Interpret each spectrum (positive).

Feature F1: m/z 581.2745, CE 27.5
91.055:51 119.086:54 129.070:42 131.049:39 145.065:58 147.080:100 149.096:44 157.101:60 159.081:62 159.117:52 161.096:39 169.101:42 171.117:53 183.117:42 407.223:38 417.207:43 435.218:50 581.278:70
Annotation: The ion is C33H41O9+. Confidence 0.91.
Annotated peaks: 91.055 = C7H7+; 119.086 = C9H11+; 129.070 = C10H9+; 131.049 = C9H7O+; 145.065 = C10H9O+; 147.080 = C10H11O+; 149.096 = C10H13O+; 157.101 = C12H13+; 159.081 = C11H11O+; 159.117 = C12H15+; 161.096 = C11H13O+; 169.101 = C13H13+; 171.117 = C13H15+; 183.117 = C14H15+; 407.223 = C26H31O4+; 417.207 = C27H29O4+; 435.218 = C27H31O5+; 581.278 = precursor

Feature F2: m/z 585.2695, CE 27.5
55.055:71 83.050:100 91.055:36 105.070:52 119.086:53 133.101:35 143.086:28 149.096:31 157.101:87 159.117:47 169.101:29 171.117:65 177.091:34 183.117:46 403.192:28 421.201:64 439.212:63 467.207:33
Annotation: The ion is C32H41O10+. Confidence 0.99.
Annotated peaks: 55.055 = C4H7+; 83.050 = C5H7O+; 91.055 = C7H7+; 105.070 = C8H9+; 119.086 = C9H11+; 133.101 = C10H13+; 143.086 = C11H11+; 149.096 = C10H13O+; 157.101 = C12H13+; 159.117 = C12H15+; 169.101 = C13H13+; 171.117 = C13H15+; 177.091 = C11H13O2+; 183.117 = C14H15+; 403.192 = C26H27O4+; 421.201 = C26H29O5+; 439.212 = C26H31O6+; 467.207 = C27H31O7+

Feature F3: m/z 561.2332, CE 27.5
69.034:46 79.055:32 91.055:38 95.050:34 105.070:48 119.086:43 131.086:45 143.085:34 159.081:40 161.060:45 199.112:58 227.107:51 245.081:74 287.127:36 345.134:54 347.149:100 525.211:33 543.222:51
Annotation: Likely formula C29H36O11 ([M+H]+, ion C29H37O11+). Confidence 0.91.
Annotated peaks: 69.034 = C4H5O+; 79.055 = C6H7+; 91.055 = C7H7+; 95.050 = C6H7O+; 105.070 = C8H9+; 119.086 = C9H11+; 131.086 = C10H11+; 143.085 = C11H11+; 159.081 = C11H11O+; 161.060 = C10H9O2+; 199.112 = C14H15O+; 227.107 = C15H15O2+; 245.081 = C14H13O4+; 345.134 = C19H21O6+; 347.149 = C19H23O6+

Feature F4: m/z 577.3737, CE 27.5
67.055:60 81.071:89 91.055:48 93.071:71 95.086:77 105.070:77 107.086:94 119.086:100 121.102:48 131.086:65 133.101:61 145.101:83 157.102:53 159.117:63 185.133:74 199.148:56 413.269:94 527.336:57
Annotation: The ion is C33H53O8+. Confidence 0.98.
Annotated peaks: 67.055 = C5H7+; 81.071 = C6H9+; 91.055 = C7H7+; 93.071 = C7H9+; 95.086 = C7H11+; 105.070 = C8H9+; 107.086 = C8H11+; 119.086 = C9H11+; 121.102 = C9H13+; 131.086 = C10H11+; 133.101 = C10H13+; 145.101 = C11H13+; 157.102 = C12H13+; 159.117 = C12H15+; 185.133 = C14H17+; 199.148 = C15H19+; 413.269 = C26H37O4+

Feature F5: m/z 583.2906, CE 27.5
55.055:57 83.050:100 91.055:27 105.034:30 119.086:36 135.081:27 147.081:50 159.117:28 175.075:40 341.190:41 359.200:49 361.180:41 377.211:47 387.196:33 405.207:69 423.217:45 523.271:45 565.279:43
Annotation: Likely formula C33H42O9 ([M+H]+, ion C33H43O9+). Confidence 0.95.
Annotated peaks: 55.055 = C4H7+; 83.050 = C5H7O+; 91.055 = C7H7+; 105.034 = C7H5O+; 119.086 = C9H11+; 135.081 = C9H11O+; 147.081 = C10H11O+; 159.117 = C12H15+; 175.075 = C11H11O2+; 341.190 = C25H25O+; 361.180 = C24H25O3+; 377.211 = C25H29O3+; 387.196 = C26H27O3+; 405.207 = C26H29O4+; 423.217 = C26H31O5+; 523.271 = C31H39O7+; 565.279 = C33H41O8+
Structure candidates for C33H42O9 [M+H]+, most likely first: 0.19 1-O-Deacetylohchinolide B, CC=C(C)C(=O)OC1C2OCC3(C)C(OC(C)=O)CC(O)C(C)(C23)C2CC(=O)OC3CC(c4ccoc4)C(C)=C3C12C; 0.81 none of these

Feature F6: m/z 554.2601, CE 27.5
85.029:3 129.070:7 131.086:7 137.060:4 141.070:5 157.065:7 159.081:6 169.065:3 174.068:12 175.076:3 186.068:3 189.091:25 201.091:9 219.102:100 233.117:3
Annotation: Likely formula C27H36O11 ([M+NH4]+, ion C27H40NO11+). Class: Lignan glycosides. Confidence 0.97.
Annotated peaks: 129.070 = C10H9+; 131.086 = C10H11+; 141.070 = C11H9+; 157.065 = C11H9O+; 159.081 = C11H11O+; 174.068 = C11H10O2+•; 189.091 = C12H13O2+; 201.091 = C13H13O2+; 219.102 = C13H15O3+
Structure candidates for C27H36O11 [M+NH4]+, most likely first: 0.27 COc1cc2c(cc1O)C(c1cc(OC)c(O)c(OC)c1)C(COC1OC(C)C(O)C(O)C1O)C(CO)C2; 0.08 COc1cc2c(cc1O)C(c1cc(OC)c(O)c(OC)c1)C(CO)C(COC1OC(C)C(O)C(O)C1O)C2 (in silico); 0.65 none of these

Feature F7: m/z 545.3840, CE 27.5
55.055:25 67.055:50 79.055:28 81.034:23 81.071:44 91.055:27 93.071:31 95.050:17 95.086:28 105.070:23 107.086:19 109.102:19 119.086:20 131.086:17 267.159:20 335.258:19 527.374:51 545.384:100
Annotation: The ion is C33H53O6+. Confidence 0.94.
Annotated peaks: 55.055 = C4H7+; 67.055 = C5H7+; 79.055 = C6H7+; 81.034 = C5H5O+; 81.071 = C6H9+; 91.055 = C7H7+; 93.071 = C7H9+; 95.050 = C6H7O+; 95.086 = C7H11+; 105.070 = C8H9+; 107.086 = C8H11+; 109.102 = C8H13+; 119.086 = C9H11+; 131.086 = C10H11+; 267.159 = C15H23O4+; 335.258 = C21H35O3+; 527.374 = C33H51O5+; 545.384 = precursor

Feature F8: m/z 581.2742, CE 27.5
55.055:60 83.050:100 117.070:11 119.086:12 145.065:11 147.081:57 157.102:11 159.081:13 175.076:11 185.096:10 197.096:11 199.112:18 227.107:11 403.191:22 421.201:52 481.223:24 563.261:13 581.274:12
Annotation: The ion is C33H41O9+. Confidence 0.99.
Annotated peaks: 55.055 = C4H7+; 83.050 = C5H7O+; 117.070 = C9H9+; 119.086 = C9H11+; 145.065 = C10H9O+; 147.081 = C10H11O+; 157.102 = C12H13+; 159.081 = C11H11O+; 175.076 = C11H11O2+; 185.096 = C13H13O+; 197.096 = C14H13O+; 199.112 = C14H15O+; 227.107 = C15H15O2+; 403.191 = C26H27O4+; 421.201 = C26H29O5+; 481.223 = C28H33O7+; 581.274 = precursor

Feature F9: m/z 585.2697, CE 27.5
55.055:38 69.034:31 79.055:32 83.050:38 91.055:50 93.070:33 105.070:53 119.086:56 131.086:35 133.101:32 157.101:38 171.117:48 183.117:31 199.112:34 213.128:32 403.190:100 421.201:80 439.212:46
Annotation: The ion is C32H41O10+. Confidence 0.99.
Annotated peaks: 55.055 = C4H7+; 69.034 = C4H5O+; 79.055 = C6H7+; 83.050 = C5H7O+; 91.055 = C7H7+; 93.070 = C7H9+; 105.070 = C8H9+; 119.086 = C9H11+; 131.086 = C10H11+; 133.101 = C10H13+; 157.101 = C12H13+; 171.117 = C13H15+; 183.117 = C14H15+; 199.112 = C14H15O+; 213.128 = C15H17O+; 403.190 = C26H27O4+; 421.201 = C26H29O5+; 439.212 = C26H31O6+

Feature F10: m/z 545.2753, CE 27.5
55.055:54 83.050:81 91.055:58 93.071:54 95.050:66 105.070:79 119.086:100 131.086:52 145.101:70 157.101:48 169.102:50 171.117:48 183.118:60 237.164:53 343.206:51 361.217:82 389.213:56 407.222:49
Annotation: Likely formula C30H40O9 ([M+H]+, ion C30H41O9+). Confidence 0.93.
Annotated peaks: 55.055 = C4H7+; 83.050 = C5H7O+; 91.055 = C7H7+; 93.071 = C7H9+; 95.050 = C6H7O+; 105.070 = C8H9+; 119.086 = C9H11+; 131.086 = C10H11+; 145.101 = C11H13+; 157.101 = C12H13+; 169.102 = C13H13+; 171.117 = C13H15+; 183.118 = C14H15+; 237.164 = C18H21+; 361.217 = C25H29O2+; 407.222 = C26H31O4+

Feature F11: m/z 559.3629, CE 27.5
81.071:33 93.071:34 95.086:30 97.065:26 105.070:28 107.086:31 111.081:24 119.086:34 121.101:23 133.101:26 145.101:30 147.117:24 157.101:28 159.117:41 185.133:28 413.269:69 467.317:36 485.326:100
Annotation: The ion is C33H51O7+. Confidence 0.95.
Annotated peaks: 81.071 = C6H9+; 93.071 = C7H9+; 95.086 = C7H11+; 97.065 = C6H9O+; 105.070 = C8H9+; 107.086 = C8H11+; 111.081 = C7H11O+; 119.086 = C9H11+; 121.101 = C9H13+; 133.101 = C10H13+; 145.101 = C11H13+; 147.117 = C11H15+; 157.101 = C12H13+; 159.117 = C12H15+; 185.133 = C14H17+; 413.269 = C26H37O4+; 467.317 = C30H43O4+; 485.326 = C30H45O5+

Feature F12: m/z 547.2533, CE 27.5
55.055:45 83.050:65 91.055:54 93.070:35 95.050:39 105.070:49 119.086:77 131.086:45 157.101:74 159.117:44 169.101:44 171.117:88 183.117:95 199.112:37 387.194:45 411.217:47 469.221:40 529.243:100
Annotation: The ion is C29H39O10+. Confidence 1.00.
Annotated peaks: 55.055 = C4H7+; 83.050 = C5H7O+; 91.055 = C7H7+; 93.070 = C7H9+; 95.050 = C6H7O+; 105.070 = C8H9+; 119.086 = C9H11+; 131.086 = C10H11+; 157.101 = C12H13+; 159.117 = C12H15+; 169.101 = C13H13+; 171.117 = C13H15+; 183.117 = C14H15+; 199.112 = C14H15O+; 411.217 = C25H31O5+; 529.243 = C29H37O9+

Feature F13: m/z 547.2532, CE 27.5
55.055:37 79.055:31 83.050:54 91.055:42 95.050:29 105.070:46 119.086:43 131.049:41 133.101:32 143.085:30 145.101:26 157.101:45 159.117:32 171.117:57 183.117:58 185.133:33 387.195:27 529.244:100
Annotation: Likely formula C29H38O10 ([M+H]+, ion C29H39O10+). Confidence 0.94.
Annotated peaks: 55.055 = C4H7+; 79.055 = C6H7+; 83.050 = C5H7O+; 91.055 = C7H7+; 95.050 = C6H7O+; 105.070 = C8H9+; 119.086 = C9H11+; 131.049 = C9H7O+; 133.101 = C10H13+; 143.085 = C11H11+; 145.101 = C11H13+; 157.101 = C12H13+; 159.117 = C12H15+; 171.117 = C13H15+; 183.117 = C14H15+; 185.133 = C14H17+; 387.195 = C26H27O3+; 529.244 = C29H37O9+

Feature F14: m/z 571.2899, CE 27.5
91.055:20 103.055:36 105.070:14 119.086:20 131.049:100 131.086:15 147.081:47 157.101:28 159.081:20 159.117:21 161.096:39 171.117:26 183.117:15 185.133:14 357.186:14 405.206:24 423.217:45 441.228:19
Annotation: Likely formula C32H42O9 ([M+H]+, ion C32H43O9+). Confidence 0.93.
Annotated peaks: 91.055 = C7H7+; 103.055 = C8H7+; 105.070 = C8H9+; 119.086 = C9H11+; 131.049 = C9H7O+; 131.086 = C10H11+; 147.081 = C10H11O+; 157.101 = C12H13+; 159.081 = C11H11O+; 159.117 = C12H15+; 161.096 = C11H13O+; 171.117 = C13H15+; 183.117 = C14H15+; 185.133 = C14H17+; 405.206 = C26H29O4+; 423.217 = C26H31O5+; 441.228 = C26H33O6+

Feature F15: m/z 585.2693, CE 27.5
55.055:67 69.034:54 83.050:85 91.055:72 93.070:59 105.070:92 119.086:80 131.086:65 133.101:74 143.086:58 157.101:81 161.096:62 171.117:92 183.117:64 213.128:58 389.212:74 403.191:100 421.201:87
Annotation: The ion is C32H41O10+. Confidence 0.99.
Annotated peaks: 55.055 = C4H7+; 69.034 = C4H5O+; 83.050 = C5H7O+; 91.055 = C7H7+; 93.070 = C7H9+; 105.070 = C8H9+; 119.086 = C9H11+; 131.086 = C10H11+; 133.101 = C10H13+; 143.086 = C11H11+; 157.101 = C12H13+; 161.096 = C11H13O+; 171.117 = C13H15+; 183.117 = C14H15+; 213.128 = C15H17O+; 389.212 = C26H29O3+; 403.191 = C26H27O4+

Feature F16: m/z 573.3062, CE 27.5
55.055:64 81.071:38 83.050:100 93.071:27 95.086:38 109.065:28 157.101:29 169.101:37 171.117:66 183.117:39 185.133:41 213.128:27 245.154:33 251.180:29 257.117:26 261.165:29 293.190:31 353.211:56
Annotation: The ion is C32H45O9+. Confidence 0.98.
Annotated peaks: 55.055 = C4H7+; 81.071 = C6H9+; 83.050 = C5H7O+; 93.071 = C7H9+; 95.086 = C7H11+; 109.065 = C7H9O+; 157.101 = C12H13+; 169.101 = C13H13+; 171.117 = C13H15+; 183.117 = C14H15+; 185.133 = C14H17+; 213.128 = C15H17O+; 245.154 = C16H21O2+; 251.180 = C19H23+; 257.117 = C16H17O3+; 261.165 = C20H21+; 293.190 = C21H25O+; 353.211 = C23H29O3+

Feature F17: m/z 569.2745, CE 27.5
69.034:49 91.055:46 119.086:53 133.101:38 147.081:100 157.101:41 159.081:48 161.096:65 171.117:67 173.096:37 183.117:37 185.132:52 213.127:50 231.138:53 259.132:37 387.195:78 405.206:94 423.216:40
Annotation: The ion is C32H41O9+. Confidence 1.00.
Annotated peaks: 69.034 = C4H5O+; 91.055 = C7H7+; 119.086 = C9H11+; 133.101 = C10H13+; 147.081 = C10H11O+; 157.101 = C12H13+; 159.081 = C11H11O+; 161.096 = C11H13O+; 171.117 = C13H15+; 173.096 = C12H13O+; 183.117 = C14H15+; 185.132 = C14H17+; 213.127 = C15H17O+; 231.138 = C15H19O2+; 387.195 = C26H27O3+; 405.206 = C26H29O4+; 423.216 = C26H31O5+

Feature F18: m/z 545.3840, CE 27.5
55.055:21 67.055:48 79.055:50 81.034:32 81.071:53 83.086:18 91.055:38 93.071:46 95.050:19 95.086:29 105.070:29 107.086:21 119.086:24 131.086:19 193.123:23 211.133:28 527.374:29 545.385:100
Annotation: The ion is C33H53O6+. Confidence 0.94.
Annotated peaks: 55.055 = C4H7+; 67.055 = C5H7+; 79.055 = C6H7+; 81.034 = C5H5O+; 81.071 = C6H9+; 83.086 = C6H11+; 91.055 = C7H7+; 93.071 = C7H9+; 95.050 = C6H7O+; 95.086 = C7H11+; 105.070 = C8H9+; 107.086 = C8H11+; 119.086 = C9H11+; 131.086 = C10H11+; 193.123 = C12H17O2+; 211.133 = C12H19O3+; 527.374 = C33H51O5+; 545.385 = precursor

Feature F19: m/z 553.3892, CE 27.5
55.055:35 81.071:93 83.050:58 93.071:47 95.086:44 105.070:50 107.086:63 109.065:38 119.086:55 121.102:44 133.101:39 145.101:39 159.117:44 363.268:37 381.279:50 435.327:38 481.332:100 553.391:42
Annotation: The ion is C35H53O5+. Class: Prenol lipids. Confidence 0.99.
Annotated peaks: 55.055 = C4H7+; 81.071 = C6H9+; 83.050 = C5H7O+; 93.071 = C7H9+; 95.086 = C7H11+; 105.070 = C8H9+; 107.086 = C8H11+; 109.065 = C7H9O+; 119.086 = C9H11+; 121.102 = C9H13+; 133.101 = C10H13+; 145.101 = C11H13+; 159.117 = C12H15+; 435.327 = C30H43O2+; 481.332 = C31H45O4+; 553.391 = precursor

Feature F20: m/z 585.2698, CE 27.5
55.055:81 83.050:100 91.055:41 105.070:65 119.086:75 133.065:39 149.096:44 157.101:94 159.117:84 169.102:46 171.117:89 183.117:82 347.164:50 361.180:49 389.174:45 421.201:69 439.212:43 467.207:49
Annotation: The ion is C32H41O10+. Confidence 0.99.
Annotated peaks: 55.055 = C4H7+; 83.050 = C5H7O+; 91.055 = C7H7+; 105.070 = C8H9+; 119.086 = C9H11+; 133.065 = C9H9O+; 149.096 = C10H13O+; 157.101 = C12H13+; 159.117 = C12H15+; 169.102 = C13H13+; 171.117 = C13H15+; 183.117 = C14H15+; 347.164 = C23H23O3+; 361.180 = C24H25O3+; 421.201 = C26H29O5+; 439.212 = C26H31O6+; 467.207 = C27H31O7+

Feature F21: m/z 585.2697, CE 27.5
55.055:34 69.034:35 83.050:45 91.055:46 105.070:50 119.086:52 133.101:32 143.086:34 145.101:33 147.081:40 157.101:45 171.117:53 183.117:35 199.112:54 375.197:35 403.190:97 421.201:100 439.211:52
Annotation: The ion is C32H41O10+. Confidence 0.99.
Annotated peaks: 55.055 = C4H7+; 69.034 = C4H5O+; 83.050 = C5H7O+; 91.055 = C7H7+; 105.070 = C8H9+; 119.086 = C9H11+; 133.101 = C10H13+; 143.086 = C11H11+; 145.101 = C11H13+; 147.081 = C10H11O+; 157.101 = C12H13+; 171.117 = C13H15+; 183.117 = C14H15+; 199.112 = C14H15O+; 375.197 = C25H27O3+; 403.190 = C26H27O4+; 421.201 = C26H29O5+; 439.211 = C26H31O6+

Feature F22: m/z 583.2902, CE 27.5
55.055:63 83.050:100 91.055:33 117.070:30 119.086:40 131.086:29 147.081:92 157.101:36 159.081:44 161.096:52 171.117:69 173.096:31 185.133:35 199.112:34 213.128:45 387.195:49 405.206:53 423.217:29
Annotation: The ion is C33H43O9+. Confidence 1.00.
Annotated peaks: 55.055 = C4H7+; 83.050 = C5H7O+; 91.055 = C7H7+; 117.070 = C9H9+; 119.086 = C9H11+; 131.086 = C10H11+; 147.081 = C10H11O+; 157.101 = C12H13+; 159.081 = C11H11O+; 161.096 = C11H13O+; 171.117 = C13H15+; 173.096 = C12H13O+; 185.133 = C14H17+; 199.112 = C14H15O+; 213.128 = C15H17O+; 387.195 = C26H27O3+; 405.206 = C26H29O4+; 423.217 = C26H31O5+

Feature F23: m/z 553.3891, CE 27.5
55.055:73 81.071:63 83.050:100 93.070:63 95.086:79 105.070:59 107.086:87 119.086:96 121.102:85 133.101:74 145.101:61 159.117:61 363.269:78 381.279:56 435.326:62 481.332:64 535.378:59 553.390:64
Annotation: The ion is C35H53O5+. Class: Prenol lipids. Confidence 0.99.
Annotated peaks: 55.055 = C4H7+; 81.071 = C6H9+; 83.050 = C5H7O+; 93.070 = C7H9+; 95.086 = C7H11+; 105.070 = C8H9+; 107.086 = C8H11+; 119.086 = C9H11+; 121.102 = C9H13+; 133.101 = C10H13+; 145.101 = C11H13+; 159.117 = C12H15+; 363.269 = C26H35O+; 381.279 = C26H37O2+; 435.326 = C30H43O2+; 481.332 = C31H45O4+; 535.378 = C35H51O4+; 553.390 = precursor

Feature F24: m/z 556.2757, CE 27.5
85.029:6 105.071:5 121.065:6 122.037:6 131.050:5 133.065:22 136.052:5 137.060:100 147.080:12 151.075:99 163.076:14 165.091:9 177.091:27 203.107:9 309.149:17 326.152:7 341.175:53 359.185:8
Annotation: Likely formula C27H38O11 ([M+NH4]+, ion C27H42NO11+). Class: Lignan glycosides. Confidence 1.00.
Annotated peaks: 85.029 = C4H5O2+; 105.071 = C8H9+; 121.065 = C8H9O+; 131.050 = C9H7O+; 133.065 = C9H9O+; 137.060 = C8H9O2+; 147.080 = C10H11O+; 151.075 = C9H11O2+; 163.076 = C10H11O2+; 165.091 = C10H13O2+; 177.091 = C11H13O2+; 203.107 = C13H15O2+

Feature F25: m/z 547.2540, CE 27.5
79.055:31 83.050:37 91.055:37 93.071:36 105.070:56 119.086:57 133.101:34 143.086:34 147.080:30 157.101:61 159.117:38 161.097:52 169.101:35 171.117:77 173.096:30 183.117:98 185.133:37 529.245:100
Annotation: The ion is C29H39O10+. Confidence 1.00.
Annotated peaks: 79.055 = C6H7+; 83.050 = C5H7O+; 91.055 = C7H7+; 93.071 = C7H9+; 105.070 = C8H9+; 119.086 = C9H11+; 133.101 = C10H13+; 143.086 = C11H11+; 147.080 = C10H11O+; 157.101 = C12H13+; 159.117 = C12H15+; 161.097 = C11H13O+; 169.101 = C13H13+; 171.117 = C13H15+; 173.096 = C12H13O+; 183.117 = C14H15+; 185.133 = C14H17+; 529.245 = C29H37O9+

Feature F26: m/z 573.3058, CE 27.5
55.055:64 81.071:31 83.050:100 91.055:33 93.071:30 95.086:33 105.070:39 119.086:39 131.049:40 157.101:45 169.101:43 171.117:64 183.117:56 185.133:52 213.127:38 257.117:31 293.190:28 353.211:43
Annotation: The ion is C32H45O9+. Confidence 0.98.
Annotated peaks: 55.055 = C4H7+; 81.071 = C6H9+; 83.050 = C5H7O+; 91.055 = C7H7+; 93.071 = C7H9+; 95.086 = C7H11+; 105.070 = C8H9+; 119.086 = C9H11+; 131.049 = C9H7O+; 157.101 = C12H13+; 169.101 = C13H13+; 171.117 = C13H15+; 183.117 = C14H15+; 185.133 = C14H17+; 213.127 = C15H17O+; 293.190 = C21H25O+; 353.211 = C23H29O3+

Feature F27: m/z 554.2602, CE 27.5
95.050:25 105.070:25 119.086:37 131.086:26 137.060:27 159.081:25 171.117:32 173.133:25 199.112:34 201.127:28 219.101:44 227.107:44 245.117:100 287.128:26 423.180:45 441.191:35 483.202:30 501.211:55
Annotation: Likely formula C27H36O11 ([M+NH4]+, ion C27H40NO11+). Confidence 0.97.
Annotated peaks: 95.050 = C6H7O+; 105.070 = C8H9+; 119.086 = C9H11+; 131.086 = C10H11+; 137.060 = C8H9O2+; 159.081 = C11H11O+; 171.117 = C13H15+; 173.133 = C13H17+; 199.112 = C14H15O+; 201.127 = C14H17O+; 227.107 = C15H15O2+; 245.117 = C15H17O3+; 287.128 = C17H19O4+; 423.180 = C25H27O6+; 441.191 = C25H29O7+; 483.202 = C27H31O8+

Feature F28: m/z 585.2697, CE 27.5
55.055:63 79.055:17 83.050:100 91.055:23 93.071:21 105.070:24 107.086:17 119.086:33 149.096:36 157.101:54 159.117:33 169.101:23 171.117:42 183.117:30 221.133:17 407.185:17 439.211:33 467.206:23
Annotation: The ion is C32H41O10+. Confidence 0.99.
Annotated peaks: 55.055 = C4H7+; 79.055 = C6H7+; 83.050 = C5H7O+; 91.055 = C7H7+; 93.071 = C7H9+; 105.070 = C8H9+; 107.086 = C8H11+; 119.086 = C9H11+; 149.096 = C10H13O+; 157.101 = C12H13+; 159.117 = C12H15+; 169.101 = C13H13+; 171.117 = C13H15+; 183.117 = C14H15+; 221.133 = C17H17+; 467.206 = C27H31O7+

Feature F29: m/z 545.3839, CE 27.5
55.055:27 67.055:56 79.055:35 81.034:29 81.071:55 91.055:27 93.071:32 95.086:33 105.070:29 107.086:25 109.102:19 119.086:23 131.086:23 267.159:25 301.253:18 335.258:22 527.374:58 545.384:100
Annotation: The ion is C33H53O6+. Confidence 0.94.
Annotated peaks: 55.055 = C4H7+; 67.055 = C5H7+; 79.055 = C6H7+; 81.034 = C5H5O+; 81.071 = C6H9+; 91.055 = C7H7+; 93.071 = C7H9+; 95.086 = C7H11+; 105.070 = C8H9+; 107.086 = C8H11+; 109.102 = C8H13+; 119.086 = C9H11+; 131.086 = C10H11+; 267.159 = C15H23O4+; 301.253 = C21H33O+; 335.258 = C21H35O3+; 527.374 = C33H51O5+; 545.384 = precursor

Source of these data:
Species named by the depositors: Melia azedarach
Instrument: Q Exactive
Title: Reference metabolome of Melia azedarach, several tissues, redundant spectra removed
